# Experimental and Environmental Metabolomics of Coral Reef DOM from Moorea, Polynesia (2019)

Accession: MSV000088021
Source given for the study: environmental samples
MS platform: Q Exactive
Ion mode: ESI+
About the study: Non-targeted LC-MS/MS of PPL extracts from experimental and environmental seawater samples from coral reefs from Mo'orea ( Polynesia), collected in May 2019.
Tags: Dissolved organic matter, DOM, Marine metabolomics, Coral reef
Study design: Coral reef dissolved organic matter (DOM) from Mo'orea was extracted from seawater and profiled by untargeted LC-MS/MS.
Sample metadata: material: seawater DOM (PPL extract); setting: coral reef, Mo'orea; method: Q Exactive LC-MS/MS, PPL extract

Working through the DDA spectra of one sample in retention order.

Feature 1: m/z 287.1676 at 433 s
+++ [> 30 %]: 107.086 [C8H11+] 147.117 [C11H15+] 149.133 [C11H17+] 175.148 [C13H19+] 201.164 [C15H21+ loss of H6O3S] 219.174 [C15H23O+ loss of H4O2S] 269.157 [C15H25O2S+ loss of H2O] 287.167 [C15H27O3S+ precursor]
++ [10–30 %]: 93.070 [C7H9+] 119.086 [C9H11+] 121.101 [C9H13+] 123.117 [C9H15+] 133.101 [C10H13+] 159.117 [C12H15+] 161.133 [C12H17+] 173.133 [C13H17+] 193.159 [C13H21O+ loss of C2H6O2S] 251.146 [C15H23OS+ loss of 2 H2O]
ID: Ion formula probably C15H27O3S+. Another ion of the same compound would help confirm this.

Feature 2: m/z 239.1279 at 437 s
+++ [> 30 %]: 105.034 [C7H5O+] 163.075 [C10H11O2+ loss of C3H8O2]
++ [10–30 %]: 221.154
+ [≤ 10 %]: 85.065 93.070 95.049 [C6H7O+] 95.086 97.065 [C6H9O+] 113.060 [C6H9O2+] 119.086 121.101 123.080 [C8H11O+] 126.091 145.101 161.133 179.107 179.143 203.143
ID: Ion C13H19O4+, likely [M+H]+ of C13H18O4; structure open. Class: Benzene and substituted derivatives.

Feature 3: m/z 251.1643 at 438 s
+++ [> 30 %]: 99.044 [C5H7O2+] 107.086 [C8H11+] 123.080 [C8H11O+] 133.101 [C10H13+] 147.117 [C11H15+] 173.133 [C13H17+ loss of C2H6O3] 175.112 [C12H15O+ loss of C3H8O2] 178.131 179.107 [C11H15O2+ loss of C4H8O] 191.143 [C13H19O+ loss of C2H4O2] 233.154 [C15H21O2+ loss of H2O] 251.165 [C15H23O3+ precursor]
++ [10–30 %]: 109.065 [C7H9O+] 119.086 [C9H11+] 121.101 [C9H13+] 145.101 [C11H13+] 159.117 [C12H15+ loss of C3H8O3] 215.143 [C15H19O+ loss of 2 H2O]
ID: Ion C15H23O3+, likely [M+H]+ of C15H22O3; structure open.

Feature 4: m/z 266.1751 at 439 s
+++ [> 30 %]: 85.065 [C5H9O+] 114.091 [C6H12NO+]
++ [10–30 %]: 135.081 [C9H11O+] 248.165 [C15H22NO2+ loss of H2O] 266.175 [C15H24NO3+ precursor]
+ [≤ 10 %]: 79.055 93.070 [C7H9+] 96.081 107.085 [C8H11+] 109.065 [C7H9O+] 126.091 [C7H12NO+] 152.107 [C9H14NO+] 153.091 [C9H13O2+] 189.091 [C12H13O2+ loss of C3H11NO] 206.126 231.138 [C15H19O2+ loss of H2O + NH3] 248.135 249.149
ID: Ion formula C15H24NO3+; adduct and structure open.

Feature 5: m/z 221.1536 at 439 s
+++ [> 30 %]: 95.049 [C6H7O+] 123.081 [C8H11O+ loss of C6H10O] 161.096 [C11H13O+ loss of C3H8O] 163.112 [C11H15O+ loss of C3H6O] 203.143 [C14H19O+ loss of H2O] 221.153 [C14H21O2+ precursor]
++ [10–30 %]: 107.086 [C8H11+] 119.086 [C9H11+] 121.065 [C8H9O+] 121.101 [C9H13+] 133.101 [C10H13+ loss of C4H8O2] 137.060 [C8H9O2+ loss of C6H12] 145.101 [C11H13+ loss of C3H8O2] 161.133 [C12H17+ loss of C2H4O2] 175.112 [C12H15O+ loss of C2H6O] 185.132 [C14H17+ loss of 2 H2O] 191.107 [C12H15O2+ loss of C2H6] 203.107
ID: Ion formula C14H21O2+; adduct and structure open.

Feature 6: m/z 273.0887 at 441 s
+++ [> 30 %]: 175.016 [C8H8KO2+ loss of C6H10O] 187.016 [C9H8KO2+ loss of C5H10O] 215.047 [C11H12KO2+ loss of C3H6O]
++ [10–30 %]: 117.070 [C9H9+] 205.026 [C9H10KO3+ loss of C5H8] 273.089 [C14H18KO3+ precursor]
+ [≤ 10 %]: 91.054 95.049 [C6H7O+] 98.984 [C2H4KO2+] 107.049 [C7H7O+] 115.054 [C9H7+] 135.081 145.101 154.094 197.036 [C11H10KO+ loss of C3H8O2] 210.157 223.037 238.152
ID: Ion formula C14H18KO3+; adduct and structure open. Another ion of the same compound would help confirm this.

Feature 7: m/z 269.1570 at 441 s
+++ [> 30 %]: 81.070 [C6H9+] 95.086 [C7H11+] 107.086 [C8H11+] 109.065 [C7H9O+] 133.101 [C10H13+] 137.132 [C10H17+] 145.101 [C11H13+] 147.117 [C11H15+] 159.117 [C12H15+] 165.127 [C11H17O+] 173.133 [C13H17+ loss of C2H8O2S] 201.164 [C15H21+ loss of H4O2S] 219.174 [C15H23O+ loss of H2OS] 269.157 [C15H25O2S+ precursor]
++ [10–30 %]: 119.086 [C9H11+] 121.101 [C9H13+] 199.148 [C15H19+ loss of H6O2S] 251.146 [C15H23OS+ loss of H2O]
ID: Ion formula C15H25O2S+; adduct and structure open.

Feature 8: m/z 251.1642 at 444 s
+++ [> 30 %]: 107.086 [C8H11+] 109.065 [C7H9O+] 119.049 [C8H7O+] 123.080 [C8H11O+] 131.053 133.101 [C10H13+] 145.101 [C11H13+] 147.117 [C11H15+] 165.040 173.133 [C13H17+ loss of C2H6O3] 175.112 [C12H15O+ loss of C3H8O2] 177.091 [C11H13O2+ loss of C4H10O] 191.143 [C13H19O+ loss of C2H4O2] 209.030 215.143 [C15H19O+ loss of 2 H2O] 233.154 [C15H21O2+ loss of H2O] 251.165 [C15H23O3+ precursor]
++ [10–30 %]: 159.117 [C12H15+ loss of C3H8O3]
ID: Ion C15H23O3+, likely [M+H]+ of C15H22O3; structure open.

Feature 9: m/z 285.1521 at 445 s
+++ [> 30 %]: 267.141 [C15H23O2S+ loss of H2O] 285.152 [C15H25O3S+ precursor]
++ [10–30 %]: 95.086 [C7H11+] 97.065 [C6H9O+] 107.086 [C8H11+] 109.101 [C8H13+] 111.081 [C7H11O+] 119.086 [C9H11+] 121.101 [C9H13+] 123.080 [C8H11O+] 133.101 [C10H13+] 135.117 [C10H15+] 137.096 [C9H13O+] 145.101 [C11H13+] 147.117 [C11H15+] 223.152 [C14H23S+ loss of CH2O3] 233.154 [C15H21O2+ loss of H4OS] 250.152
ID: Ion formula C15H25O3S+; adduct and structure open.

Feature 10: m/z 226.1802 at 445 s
+++ [> 30 %]: 81.070 [C6H9+] 163.148 [C12H19+ loss of CH5NO2] 180.175 [C12H22N+ loss of CH2O2] 226.180 [C13H24NO2+ precursor]
++ [10–30 %]: 83.086 [C6H11+] 93.070 [C7H9+] 95.086 [C7H11+] 97.101 [C7H13+] 107.086 [C8H11+] 121.101 [C9H13+] 173.133 [C13H17+ loss of 2 H2O + NH3] 181.159 [C12H21O+ loss of CH3NO] 198.185 208.170 [C13H22NO+ loss of H2O]
+ [≤ 10 %]: 97.065 [C6H9O+] 100.076 [C5H10NO+] 111.080 [C7H11O+] 124.112 [C8H14N+]
ID: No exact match. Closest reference: Brassylic acid, O=C(O)CCCCCCCCCCCC(=O)O ([M+H-H2O]+ 227.1642), shifted by -0.9840 (+HN -O). That gives C13H24NO2+. Probably O replaced by NH (such as acid to amide); the site is not known. The scaffold is a hypothesis.

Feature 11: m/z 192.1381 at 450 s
+++ [> 30 %]: 119.049 [C8H7O+ (piece *C(=O)c1cccc(C)c1)] 192.138 [C12H18NO+ precursor]
++ [10–30 %]: 100.076 [C5H10NO+ (piece *C(=O)N(CC)CC)]
+ [≤ 10 %]: 91.054 109.065
ID: C12H17NO, seen as [M+H]+; assigned to DEET, CCN(CC)C(=O)c1cccc(C)c1. Class: Benzene and substituted derivatives.
Possible structures for C12H17NO [M+H]+ (probability): DEET, CCN(CC)C(=O)c1cccc(C)c1, p=94%; other, p=6%

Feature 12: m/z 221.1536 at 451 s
+++ [> 30 %]: 95.049 [C6H7O+] 175.112 [C12H15O+ loss of C2H6O]
++ [10–30 %]: 105.070 [C8H9+] 119.086 [C9H11+] 121.101 [C9H13+] 145.101 [C11H13+ loss of C3H8O2] 147.080 [C10H11O+ loss of C4H10O] 147.117 [C11H15+ loss of C3H6O2] 157.101 [C12H13+ loss of C2H8O2] 159.117 [C12H15+ loss of C2H6O2] 161.096 [C11H13O+ loss of C3H8O] 161.133 [C12H17+ loss of C2H4O2] 185.132 [C14H17+ loss of 2 H2O] 203.107 203.143 [C14H19O+ loss of H2O] 221.153 [C14H21O2+ precursor]
+ [≤ 10 %]: 107.086 [C8H11+] 133.101 [C10H13+ loss of C4H8O2]
ID: Ion formula C14H21O2+; adduct and structure open.

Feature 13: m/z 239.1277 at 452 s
+++ [> 30 %]: 105.033 [C7H5O+] 163.075 [C10H11O2+ loss of C3H8O2]
++ [10–30 %]: 95.049 [C6H7O+] 113.060 [C6H9O2+]
+ [≤ 10 %]: 121.101 221.154
ID: Ion C13H19O4+, likely [M+H]+ of C13H18O4; structure open. Class: Benzene and substituted derivatives.

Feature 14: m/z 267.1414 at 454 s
+++ [> 30 %]: 193.068 [C11H13OS+ loss of C4H10O] 249.130 [C15H21OS+ loss of H2O] 267.141 [C15H23O2S+ precursor]
++ [10–30 %]: 177.073 [C11H13S+ loss of C4H10O2] 200.156 [C15H20+•] 216.151 [C15H20O+•]
+ [≤ 10 %]: 121.101 [C9H13+] 145.101 [C11H13+] 165.074 [C10H13S+] 171.117 [C13H15+ loss of C2H8O2S] 179.089 [C11H15S+ loss of C4H8O2] 185.132 [C14H17+ loss of CH6O2S] 191.089 [C12H15S+ loss of C3H8O2] 193.105 [C12H17S+ loss of C3H6O2] 207.120 220.092 221.099 [C13H17OS+ loss of C2H6O] 249.185
ID: Ion formula C15H23O2S+; adduct and structure open.

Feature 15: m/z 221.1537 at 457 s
+++ [> 30 %]: 95.049 [C6H7O+]
++ [10–30 %]: 119.086 [C9H11+] 121.101 [C9H13+] 159.117 [C12H15+ loss of C2H6O2] 161.133 [C12H17+ loss of C2H4O2] 163.075 [C10H11O2+ loss of C4H10] 203.143 [C14H19O+ loss of H2O] 221.153 [C14H21O2+ precursor]
+ [≤ 10 %]: 99.044 [C5H7O2+] 105.070 [C8H9+] 107.086 [C8H11+] 133.101 [C10H13+ loss of C4H8O2] 145.101 [C11H13+ loss of C3H8O2] 161.096 [C11H13O+ loss of C3H8O] 163.112 [C11H15O+ loss of C3H6O] 175.112 [C12H15O+ loss of C2H6O] 185.133 [C14H17+ loss of 2 H2O] 203.106
ID: Ion formula C14H21O2+; adduct and structure open.

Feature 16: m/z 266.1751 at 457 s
+++ [> 30 %]: 114.091 203.143 [C14H19O+ loss of CH5NO2]
++ [10–30 %]: 175.112 [C12H15O+ loss of C3H9NO2] 248.164 [C15H22NO2+ loss of H2O]
+ [≤ 10 %]: 85.065 [C5H9O+] 107.086 109.101 119.060 126.091 135.080 [C9H11O+] 137.096 152.107 153.091 [C9H13O2+] 161.133 [C12H17+] 185.132 [C14H17+ loss of CH7NO3] 195.092 231.138 [C15H19O2+ loss of H2O + NH3] 249.149 [C15H21O3+ loss of NH3]
ID: Ion formula C15H24NO3+; adduct and structure open.

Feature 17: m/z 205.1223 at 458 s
+++ [> 30 %]: 95.049 [C6H7O+] 163.112 [C11H15O+ loss of C2H2O] 205.122 [C13H17O2+ precursor]
++ [10–30 %]: 109.065 [C7H9O+ loss of C6H8O] 121.101 [C9H13+ loss of C4H4O2] 145.101 [C11H13+ loss of C2H4O2] 159.117 [C12H15+ loss of CH2O2] 187.112 [C13H15O+ loss of H2O]
+ [≤ 10 %]: 81.070 [C6H9+] 97.065 [C6H9O+] 105.070 [C8H9+] 107.085 [C8H11+ loss of C5H6O2] 119.086 [C9H11+ loss of C4H6O2] 131.086 135.080 135.117 [C10H15+ loss of C3H2O2] 172.088 177.127 [C12H17O+ loss of CO]
ID: Ion formula C13H17O2+; adduct and structure open.

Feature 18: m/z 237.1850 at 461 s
+++ [> 30 %]: 81.070 [C6H9+] 83.086 [C6H11+] 95.086 [C7H11+] 97.065 [C6H9O+] 107.086 [C8H11+] 109.065 [C7H9O+] 109.101 [C8H13+] 121.101 [C9H13+] 123.117 [C9H15+] 135.117 [C10H15+] 147.117 [C11H15+ loss of C4H10O2] 165.127 [C11H17O+ loss of C4H8O] 191.107 219.139 219.174 [C15H23O+ loss of H2O] 237.185 [C15H25O2+ precursor]
++ [10–30 %]: 123.080 [C8H11O+] 159.117 [C12H15+ loss of C3H10O2]
ID: Ion formula C15H25O2+; adduct and structure open.

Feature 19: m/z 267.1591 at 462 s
+++ [> 30 %]: 147.117 [C11H15+] 161.133 [C12H17+] 163.112 [C11H15O+] 189.128 [C13H17O+ loss of C2H6O3] 191.107 [C12H15O2+ loss of C3H8O2] 204.147 207.138 [C13H19O2+ loss of C2H4O2] 249.150
++ [10–30 %]: 93.070 [C7H9+] 107.086 [C8H11+] 119.086 [C9H11+] 121.101 [C9H13+] 133.101 [C10H13+] 137.096 [C9H13O+] 145.101 [C11H13+] 193.068 203.143 [C14H19O+ loss of CH2O2 + H2O] 231.138 [C15H19O2+ loss of 2 H2O]
ID: Ion formula C15H23O4+; adduct and structure open.

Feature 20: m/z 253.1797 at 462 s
+++ [> 30 %]: 107.086 [C8H11+] 121.101 [C9H13+] 163.112 [C11H15O+ loss of C4H10O2] 217.159 [C15H21O+ loss of 2 H2O] 235.169 [C15H23O2+ loss of H2O] 253.180 [C15H25O3+ precursor]
++ [10–30 %]: 95.086 [C7H11+] 109.065 [C7H9O+] 109.101 [C8H13+] 119.086 [C9H11+] 123.081 [C8H11O+] 133.101 [C10H13+] 147.117 [C11H15+] 149.096 [C10H13O+] 159.117 [C12H15+ loss of C3H10O3] 165.128 [C11H17O+ loss of C4H8O2] 181.122 [C11H17O2+ loss of C4H8O] 235.134
ID: Ion formula C15H25O3+; adduct and structure open.

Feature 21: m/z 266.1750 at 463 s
+++ [> 30 %]: 203.143 [C14H19O+ loss of CH5NO2]
++ [10–30 %]: 114.091 175.112 [C12H15O+ loss of C3H9NO2] 248.164 [C15H22NO2+ loss of H2O] 249.149 [C15H21O3+ loss of NH3]
+ [≤ 10 %]: 107.086 [C8H11+] 122.105 135.081 [C9H11O+] 153.091 [C9H13O2+] 160.116 161.133 [C12H17+] 164.061 182.126 185.133 [C14H17+ loss of CH7NO3] 188.111 191.087 192.092 231.138 [C15H19O2+ loss of H2O + NH3]
ID: Ion formula C15H24NO3+; adduct and structure open.

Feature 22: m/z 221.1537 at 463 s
+++ [> 30 %]: 95.049 [C6H7O+]
++ [10–30 %]: 119.086 [C9H11+] 121.101 [C9H13+] 145.101 [C11H13+ loss of C3H8O2] 161.133 [C12H17+ loss of C2H4O2] 163.112 [C11H15O+ loss of C3H6O] 203.143 [C14H19O+ loss of H2O] 221.153 [C14H21O2+ precursor]
+ [≤ 10 %]: 105.070 [C8H9+] 107.086 [C8H11+] 123.080 [C8H11O+ loss of C6H10O] 133.101 [C10H13+ loss of C4H8O2] 159.117 [C12H15+ loss of C2H6O2] 161.096 [C11H13O+ loss of C3H8O] 175.112 [C12H15O+ loss of C2H6O] 179.107 [C11H15O2+ loss of C3H6] 185.132 [C14H17+ loss of 2 H2O] 203.107
ID: Ion formula C14H21O2+; adduct and structure open.

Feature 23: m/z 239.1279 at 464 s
+++ [> 30 %]: 105.034 [C7H5O+] 163.075 [C10H11O2+ loss of C3H8O2]
++ [10–30 %]: 95.049 [C6H7O+] 113.060 [C6H9O2+]
+ [≤ 10 %]: 117.091 121.101 123.044
ID: Ion C13H19O4+, likely [M+H]+ of C13H18O4; structure open. Class: Benzene and substituted derivatives.

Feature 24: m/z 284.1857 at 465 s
+++ [> 30 %]: 189.127 [C13H17O+ loss of C2H9NO3] 207.138 [C13H19O2+ loss of C2H7NO2] 249.149 [C15H21O3+ loss of H2O + NH3] 267.159 [C15H23O4+ loss of NH3]
++ [10–30 %]: 107.086 [C8H11+] 113.060 [C6H9O2+] 114.091 121.101 [C9H13+] 133.101 [C10H13+] 144.102 147.117 [C11H15+] 161.133 [C12H17+] 163.075 163.112 [C11H15O+] 203.143 [C14H19O+ loss of CH7NO3] 221.154 [C14H21O2+ loss of CH5NO2] 231.138 [C15H19O2+ loss of 2 H2O + NH3] 266.190
ID: Ion formula C15H26NO4+; adduct and structure open.

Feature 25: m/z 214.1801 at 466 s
+++ [> 30 %]: 81.070 [C6H9+] 147.117 [C11H15+ loss of CH9NO2] 214.180 [C12H24NO2+ precursor]
++ [10–30 %]: 91.054 [C7H7+] 95.086 [C7H11+] 105.070 [C8H9+] 119.086 [C9H11+ loss of C3H13NO2] 121.101 [C9H13+ loss of C3H11NO2] 123.117 [C9H15+ loss of C3H9NO2] 165.127 [C11H17O+ loss of CH7NO] 172.076 182.154 [C11H20NO+ loss of CH4O] 197.154 [C12H21O2+ loss of NH3]
+ [≤ 10 %]: 79.054 [C6H7+] 97.065 [C6H9O+] 107.086 [C8H11+] 164.143 [C11H18N+ loss of CH6O2] 200.071
ID: Ion formula C12H24NO2+; adduct and structure open.

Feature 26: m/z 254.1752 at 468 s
+++ [> 30 %]: 166.123 [C10H16NO+ loss of C4H8O2] 176.107 [C11H14NO+ loss of C3H10O2] 181.086 [C10H13O3+ loss of C4H11N] 194.118 [C11H16NO2+ loss of C3H8O] 198.112 [C10H16NO3+ loss of C4H8]
++ [10–30 %]: 96.081 [C6H10N+] 98.060 [C5H8NO+] 110.060 [C6H8NO+] 123.080 [C8H11O+] 198.082 236.164 [C14H22NO2+ loss of H2O] 237.149 [C14H21O3+ loss of NH3]
+ [≤ 10 %]: 95.086 [C7H11+] 125.023 [C6H5O3+] 153.091 [C9H13O2+] 167.143 [C11H19O+ loss of C3H5NO2] 209.154 [C13H21O2+ loss of CH3NO] 212.128 [C11H18NO3+ loss of C3H6]
ID: Ion formula C14H24NO3+; adduct and structure open.

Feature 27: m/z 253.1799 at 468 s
+++ [> 30 %]: 107.086 [C8H11+] 109.065 [C7H9O+] 119.086 [C9H11+] 121.101 [C9H13+] 125.096 [C8H13O+] 133.101 [C10H13+] 147.117 [C11H15+] 149.096 [C10H13O+] 157.101 159.117 [C12H15+ loss of C3H10O3] 163.112 [C11H15O+ loss of C4H10O2] 173.133 [C13H17+ loss of C2H8O3] 177.127 [C12H17O+ loss of C3H8O2] 199.148 217.159 235.169 [C15H23O2+ loss of H2O] 253.179 [C15H25O3+ precursor]
++ [10–30 %]: 123.080 [C8H11O+]
ID: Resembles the [M+H]+ spectrum of alpha-Cyperone (C=C(C)C1C=C2C(C)C(=O)CCC2(C)CC1, m/z 219.1743); the precursor differs by +H2O2. That gives C15H24O3 ([M+H]+). The formula is firmer than the structure.

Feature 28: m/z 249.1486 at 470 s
+++ [> 30 %]: 161.096 [C11H13O+ loss of C4H8O2] 189.127 [C13H17O+ loss of C2H4O2] 231.138 [C15H19O2+ loss of H2O] 249.148 [C15H21O3+ precursor]
++ [10–30 %]: 105.070 [C8H9+] 107.086 [C8H11+] 119.086 [C9H11+] 121.101 [C9H13+] 133.101 [C10H13+] 145.101 [C11H13+] 147.117 [C11H15+] 149.096 [C10H13O+] 163.112 [C11H15O+ loss of C4H6O2] 185.132 [C14H17+ loss of CH2O2 + H2O] 191.107 [C12H15O2+ loss of C3H6O] 203.143 [C14H19O+ loss of CH2O2] 207.138 [C13H19O2+ loss of C2H2O] 232.076
ID: Ion C15H21O3+, likely [M+H]+ of C15H20O3; structure open. Class: Prenol lipids.

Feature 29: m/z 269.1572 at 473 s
+++ [> 30 %]: 147.117 [C11H15+] 159.117 [C12H15+] 173.133 [C13H17+ loss of C2H8O2S] 201.164 [C15H21+ loss of H4O2S] 251.183 269.156 [C15H25O2S+ precursor]
++ [10–30 %]: 81.070 [C6H9+] 107.086 [C8H11+] 109.065 [C7H9O+] 119.086 [C9H11+] 121.101 [C9H13+] 133.101 [C10H13+] 137.096 [C9H13O+] 138.099 145.101 [C11H13+] 202.172 [C15H22+•] 219.174 [C15H23O+ loss of H2OS] 251.146 [C15H23OS+ loss of H2O]
ID: Ion formula C15H25O2S+; adduct and structure open.
